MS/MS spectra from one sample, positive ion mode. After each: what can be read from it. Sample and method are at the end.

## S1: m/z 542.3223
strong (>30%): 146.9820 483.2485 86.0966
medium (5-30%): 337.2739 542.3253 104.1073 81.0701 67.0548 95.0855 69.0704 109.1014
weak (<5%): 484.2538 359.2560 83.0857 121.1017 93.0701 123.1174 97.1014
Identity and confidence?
C26H50NNaO7P+; most likely C26H50NO7P as [M+Na]+. No structure assigned. Likely class: Glycerophospholipids. tR 354 s.
Annotated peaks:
  542.3253 C26H50NNaO7P+ (precursor)
  483.2485 C23H41NaO7P+ (C3H9N lost)
  359.2560 C21H36NaO3+ (C5H14NO4P lost)
  337.2739 C21H37O3+
  146.9820 C2H5NaO4P+
  109.1014 C8H13+
  104.1073 C5H14NO+
  95.0855 C7H11+
  86.0966 C5H12N+
  83.0857 C6H11+
  81.0701 C6H9+
  69.0704 C5H9+
  67.0548 C5H7+

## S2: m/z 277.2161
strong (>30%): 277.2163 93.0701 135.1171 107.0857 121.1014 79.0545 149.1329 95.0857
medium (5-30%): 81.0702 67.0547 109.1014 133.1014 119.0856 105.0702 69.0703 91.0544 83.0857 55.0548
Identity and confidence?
Composition C18H29O2+; not identified further. tR 357 s.
Annotated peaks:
  277.2163 C18H29O2+ (precursor)
  149.1329 C11H17+ (C7H12O2 lost)
  135.1171 C10H15+ (C8H14O2 lost)
  133.1014 C10H13+ (C8H16O2 lost)
  121.1014 C9H13+ (C9H16O2 lost)
  119.0856 C9H11+ (C9H18O2 lost)
  109.1014 C8H13+ (C10H16O2 lost)
  107.0857 C8H11+ (C10H18O2 lost)
  105.0702 C8H9+ (C10H20O2 lost)
  95.0857 C7H11+ (C11H18O2 lost)
  93.0701 C7H9+ (C11H20O2 lost)
  91.0544 C7H7+ (C11H22O2 lost)
  83.0857 C6H11+ (C12H18O2 lost)
  81.0702 C6H9+ (C12H20O2 lost)
  79.0545 C6H7+ (C12H22O2 lost)
  69.0703 C5H9+
  67.0547 C5H7+
  55.0548 C4H7+

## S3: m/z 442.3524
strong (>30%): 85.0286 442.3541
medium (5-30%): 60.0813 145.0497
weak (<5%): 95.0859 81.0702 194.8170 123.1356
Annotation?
Lipid: CAR 18:1;O (C25H47NO5, [M+H]+). tR 361 s.
Annotated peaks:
  442.3541 C25H48NO5+ (precursor)
  145.0497 C6H9O4+
  85.0286 C4H5O2+
  60.0813 C3H10N+

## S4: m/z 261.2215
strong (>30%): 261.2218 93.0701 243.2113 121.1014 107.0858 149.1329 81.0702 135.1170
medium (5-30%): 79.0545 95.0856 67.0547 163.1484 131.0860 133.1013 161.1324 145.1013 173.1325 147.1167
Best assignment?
Composition C18H29O+; not identified further. tR 363 s.
Annotated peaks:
  261.2218 C18H29O+ (precursor)
  243.2113 C18H27+ (H2O lost)
  173.1325 C13H17+ (C5H12O lost)
  163.1484 C12H19+ (C6H10O lost)
  161.1324 C12H17+ (C6H12O lost)
  149.1329 C11H17+ (C7H12O lost)
  147.1167 C11H15+ (C7H14O lost)
  145.1013 C11H13+ (C7H16O lost)
  135.1170 C10H15+ (C8H14O lost)
  133.1013 C10H13+ (C8H16O lost)
  131.0860 C10H11+ (C8H18O lost)
  121.1014 C9H13+ (C9H16O lost)
  107.0858 C8H11+ (C10H18O lost)
  95.0856 C7H11+ (C11H18O lost)
  93.0701 C7H9+ (C11H20O lost)
  81.0702 C6H9+ (C12H20O lost)
  79.0545 C6H7+ (C12H22O lost)
  67.0547 C5H7+ (C13H22O lost)

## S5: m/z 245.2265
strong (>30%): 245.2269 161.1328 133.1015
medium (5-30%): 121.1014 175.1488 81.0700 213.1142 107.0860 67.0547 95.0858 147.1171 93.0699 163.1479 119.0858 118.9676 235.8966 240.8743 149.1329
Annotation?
Composition C18H29+; not identified further. tR 365 s.
Annotated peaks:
  245.2269 C18H29+ (precursor)
  175.1488 C13H19+ (C5H10 lost)
  163.1479 C12H19+ (C6H10 lost)
  161.1328 C12H17+ (C6H12 lost)
  149.1329 C11H17+ (C7H12 lost)
  147.1171 C11H15+ (C7H14 lost)
  133.1015 C10H13+ (C8H16 lost)
  121.1014 C9H13+ (C9H16 lost)
  119.0858 C9H11+ (C9H18 lost)
  107.0860 C8H11+ (C10H18 lost)
  95.0858 C7H11+ (C11H18 lost)
  93.0699 C7H9+ (C11H20 lost)
  81.0700 C6H9+ (C12H20 lost)
  67.0547 C5H7+ (C13H22 lost)
Chance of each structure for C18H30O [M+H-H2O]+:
  0.44 octadeca-7,9,12,15-tetraen-6-ol, CCC=CCC=CCC=CC=CC(O)CCCCC
  0.06 octadeca-3,6,10,12-tetraen-9-ol, CCC=CCC=CCC(O)C=CC=CCCCCC
  0.04 octadeca-4,6,9,12-tetraen-3-ol, CCCCCC=CCC=CCC=CC=CC(O)CC
  0.46 none of these

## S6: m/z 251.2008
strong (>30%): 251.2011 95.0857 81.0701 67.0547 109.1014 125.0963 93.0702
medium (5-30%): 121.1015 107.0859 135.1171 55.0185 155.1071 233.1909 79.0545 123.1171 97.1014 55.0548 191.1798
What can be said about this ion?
Composition C16H27O2+; not identified further. tR 367 s.
Annotated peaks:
  251.2011 C16H27O2+ (precursor)
  233.1909 C16H25O+ (H2O lost)
  191.1798 C14H23+ (C2H4O2 lost)
  155.1071 C9H15O2+ (C7H12 lost)
  135.1171 C10H15+ (C6H12O2 lost)
  125.0963 C8H13O+ (C8H14O lost)
  123.1171 C9H15+ (C7H12O2 lost)
  121.1015 C9H13+ (C7H14O2 lost)
  109.1014 C8H13+ (C8H14O2 lost)
  107.0859 C8H11+ (C8H16O2 lost)
  97.1014 C7H13+ (C9H14O2 lost)
  95.0857 C7H11+ (C9H16O2 lost)
  93.0702 C7H9+ (C9H18O2 lost)
  81.0701 C6H9+ (C10H18O2 lost)
  79.0545 C6H7+ (C10H20O2 lost)
  67.0547 C5H7+ (C11H20O2 lost)
  55.0548 C4H7+ (C12H20O2 lost)
  55.0185 C3H3O+ (C13H24O lost)

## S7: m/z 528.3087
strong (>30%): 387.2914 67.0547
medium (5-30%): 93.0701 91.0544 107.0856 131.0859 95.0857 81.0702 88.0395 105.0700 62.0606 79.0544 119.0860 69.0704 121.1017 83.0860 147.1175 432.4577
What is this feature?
Fragments are those of a lysophosphatidylethanolamine. Mass fits LPE 22:5, C27H46NO7P, as [M+H]+. tR 367 s.
Annotated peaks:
  387.2914 C25H39O3+ (C2H8NO4P lost)
  147.1175 C11H15+
  131.0859 C10H11+
  121.1017 C9H13+
  119.0860 C9H11+
  107.0856 C8H11+
  105.0700 C8H9+
  95.0857 C7H11+
  93.0701 C7H9+
  91.0544 C7H7+
  88.0395 C3H6NO2+
  83.0860 C6H11+
  81.0702 C6H9+
  79.0544 C6H7+
  69.0704 C5H9+
  67.0547 C5H7+
  62.0606 C2H8NO+

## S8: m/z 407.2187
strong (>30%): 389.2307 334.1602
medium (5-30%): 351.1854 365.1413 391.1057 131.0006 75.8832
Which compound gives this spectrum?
Unknown. tR 368 s.

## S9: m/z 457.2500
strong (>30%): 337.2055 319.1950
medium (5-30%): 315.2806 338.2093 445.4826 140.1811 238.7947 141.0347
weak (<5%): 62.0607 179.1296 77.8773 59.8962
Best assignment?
Not annotated. tR 370 s.

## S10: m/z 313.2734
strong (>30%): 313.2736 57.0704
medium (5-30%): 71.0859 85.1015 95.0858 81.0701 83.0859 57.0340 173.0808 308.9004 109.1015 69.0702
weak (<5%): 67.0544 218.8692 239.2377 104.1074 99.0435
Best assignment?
Composition C19H37O3+; not identified further. Likely class: Glycerolipids. tR 370 s.
Annotated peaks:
  313.2736 C19H37O3+ (precursor)
  239.2377 C16H31O+ (C3H6O2 lost)
  109.1015 C8H13+
  99.0435 C5H7O2+
  95.0858 C7H11+
  85.1015 C6H13+
  83.0859 C6H11+
  81.0701 C6H9+
  71.0859 C5H11+
  69.0702 C5H9+
  67.0544 C5H7+
  57.0704 C4H9+
  57.0340 C3H5O+

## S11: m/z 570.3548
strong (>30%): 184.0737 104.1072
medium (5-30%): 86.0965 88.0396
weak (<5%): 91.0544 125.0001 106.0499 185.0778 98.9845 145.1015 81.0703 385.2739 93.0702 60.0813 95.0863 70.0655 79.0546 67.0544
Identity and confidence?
lysophosphatidylcholine; LPC 22:5; C30H52NO7P; [M+H]+. tR 371 s.
Annotated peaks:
  184.0737 C5H15NO4P+
  125.0001 C2H6O4P+
  104.1072 C5H14NO+
  91.0544 C7H7+
  88.0396 C3H6NO2+
  86.0965 C5H12N+

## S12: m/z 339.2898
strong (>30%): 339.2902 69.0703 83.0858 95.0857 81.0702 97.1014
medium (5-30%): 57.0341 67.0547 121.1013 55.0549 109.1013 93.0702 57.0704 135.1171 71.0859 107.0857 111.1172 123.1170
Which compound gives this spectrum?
C21H39O3+; most likely C21H40O4 as [M+H-H2O]+. No structure assigned. Likely class: Glycerolipids. tR 373 s.
Annotated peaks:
  339.2902 C21H39O3+ (precursor)
  135.1171 C10H15+
  123.1170 C9H15+
  121.1013 C9H13+
  111.1172 C8H15+
  109.1013 C8H13+
  107.0857 C8H11+
  97.1014 C7H13+
  95.0857 C7H11+
  93.0702 C7H9+
  83.0858 C6H11+
  81.0702 C6H9+
  71.0859 C5H11+
  69.0703 C5H9+
  67.0547 C5H7+
  57.0704 C4H9+
  57.0341 C3H5O+
  55.0549 C4H7+

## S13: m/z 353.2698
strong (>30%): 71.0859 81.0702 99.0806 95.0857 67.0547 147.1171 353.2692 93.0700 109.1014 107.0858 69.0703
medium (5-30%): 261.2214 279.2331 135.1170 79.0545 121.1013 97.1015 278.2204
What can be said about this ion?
Composition C21H37O4+; not identified further. tR 374 s.
Annotated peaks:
  353.2692 C21H37O4+ (precursor)
  279.2331 C18H31O2+ (C3H6O2 lost)
  261.2214 C18H29O+ (C3H8O3 lost)
  147.1171 C11H15+
  135.1170 C10H15+
  121.1013 C9H13+
  109.1014 C8H13+
  107.0858 C8H11+
  99.0806 C6H11O+
  97.1015 C7H13+
  95.0857 C7H11+
  93.0700 C7H9+
  81.0702 C6H9+
  79.0545 C6H7+
  71.0859 C5H11+
  69.0703 C5H9+
  67.0547 C5H7+

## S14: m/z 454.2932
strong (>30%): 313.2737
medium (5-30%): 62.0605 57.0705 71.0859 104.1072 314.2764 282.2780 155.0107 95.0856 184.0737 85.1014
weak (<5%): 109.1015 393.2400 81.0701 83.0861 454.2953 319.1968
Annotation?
Composition C21H45NO7P+; not identified further. Likely class: Glycerophospholipids. tR 375 s.
Annotated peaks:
  454.2953 C21H45NO7P+ (precursor)
  393.2400 C19H38O6P+ (C2H7NO lost)
  313.2737 C19H37O3+ (C2H8NO4P lost)
  184.0737 C5H15NO4P+
  155.0107 C3H8O5P+
  109.1015 C8H13+
  104.1072 C5H14NO+
  95.0856 C7H11+
  85.1014 C6H13+
  81.0701 C6H9+
  71.0859 C5H11+
  62.0605 C2H8NO+
  57.0705 C4H9+

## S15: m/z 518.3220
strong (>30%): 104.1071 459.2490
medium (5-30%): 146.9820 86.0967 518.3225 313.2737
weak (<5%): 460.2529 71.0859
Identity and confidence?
C24H50NO7P, seen as [M+Na]+: LPC 16:0. Class: lysophosphatidylcholine. tR 375 s.
Annotated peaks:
  518.3225 C24H50NNaO7P+ (precursor)
  459.2490 C21H41NaO7P+ (C3H9N lost)
  313.2737 C19H37O3+
  146.9820 C2H5NaO4P+
  104.1071 C5H14NO+
  86.0967 C5H12N+
  71.0859 C5H11+

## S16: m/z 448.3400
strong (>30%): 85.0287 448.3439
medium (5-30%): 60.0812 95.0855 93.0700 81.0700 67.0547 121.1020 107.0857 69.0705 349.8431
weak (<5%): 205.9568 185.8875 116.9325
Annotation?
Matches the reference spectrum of CAR 20:4: C27H45NO4, ion [M+H]+. (acylcarnitine). tR 377 s.
Annotated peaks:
  448.3439 C27H46NO4+ (precursor)
  107.0857 C8H11+
  95.0855 C7H11+
  93.0700 C7H9+
  85.0287 C4H5O2+
  81.0700 C6H9+
  69.0705 C5H9+
  67.0547 C5H7+
  60.0812 C3H10N+

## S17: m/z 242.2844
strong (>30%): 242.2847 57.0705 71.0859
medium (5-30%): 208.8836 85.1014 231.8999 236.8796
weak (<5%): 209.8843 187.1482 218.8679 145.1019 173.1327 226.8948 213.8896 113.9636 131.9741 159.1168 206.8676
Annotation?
Composition C16H36N+; not identified further. Likely class: Organonitrogen compounds. tR 377 s.
Annotated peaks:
  242.2847 C16H36N+ (precursor)
  85.1014 C6H13+ (C10H23N lost)
  71.0859 C5H11+ (C11H25N lost)
  57.0705 C4H9+ (C12H27N lost)

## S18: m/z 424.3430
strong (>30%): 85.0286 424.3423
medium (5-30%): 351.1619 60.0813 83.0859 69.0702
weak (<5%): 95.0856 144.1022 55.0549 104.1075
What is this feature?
Composition C25H46NO4+; not identified further. Likely class: Fatty Acyls. tR 378 s.
Annotated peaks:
  424.3423 C25H46NO4+ (precursor)
  85.0286 C4H5O2+
  83.0859 C6H11+
  69.0702 C5H9+
  60.0813 C3H10N+

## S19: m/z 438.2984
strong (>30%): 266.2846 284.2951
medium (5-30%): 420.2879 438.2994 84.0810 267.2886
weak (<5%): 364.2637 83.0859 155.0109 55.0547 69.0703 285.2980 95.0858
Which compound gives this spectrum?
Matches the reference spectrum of LPE O-16:1: C21H44NO6P, ion [M+H]+. Belongs to ether lysophosphatidylethanolamine. tR 380 s.
Annotated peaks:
  438.2994 C21H45NO6P+ (precursor)
  420.2879 C21H43NO5P+ (H2O lost)
  284.2951 C18H38NO+ (C3H7O5P lost)
  266.2846 C18H36N+ (C3H9O6P lost)
  155.0109 C3H8O5P+
  95.0858 C7H11+
  84.0810 C5H10N+
  83.0859 C6H11+

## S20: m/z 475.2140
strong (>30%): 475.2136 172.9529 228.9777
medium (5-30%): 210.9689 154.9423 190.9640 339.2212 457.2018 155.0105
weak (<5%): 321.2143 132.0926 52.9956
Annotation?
Not annotated. tR 381 s.

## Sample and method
Organism: Mus musculus
Mass spectrometer: Q Exactive
Study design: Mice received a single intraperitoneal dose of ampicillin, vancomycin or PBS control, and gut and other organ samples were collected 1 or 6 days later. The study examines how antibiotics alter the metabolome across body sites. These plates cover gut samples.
Material: esophagus
Extract: methanol-water (1:1)
Method: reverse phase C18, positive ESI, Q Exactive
Data set: ABX 3D Mouse Plates 1-16
Keywords: 3DMouse
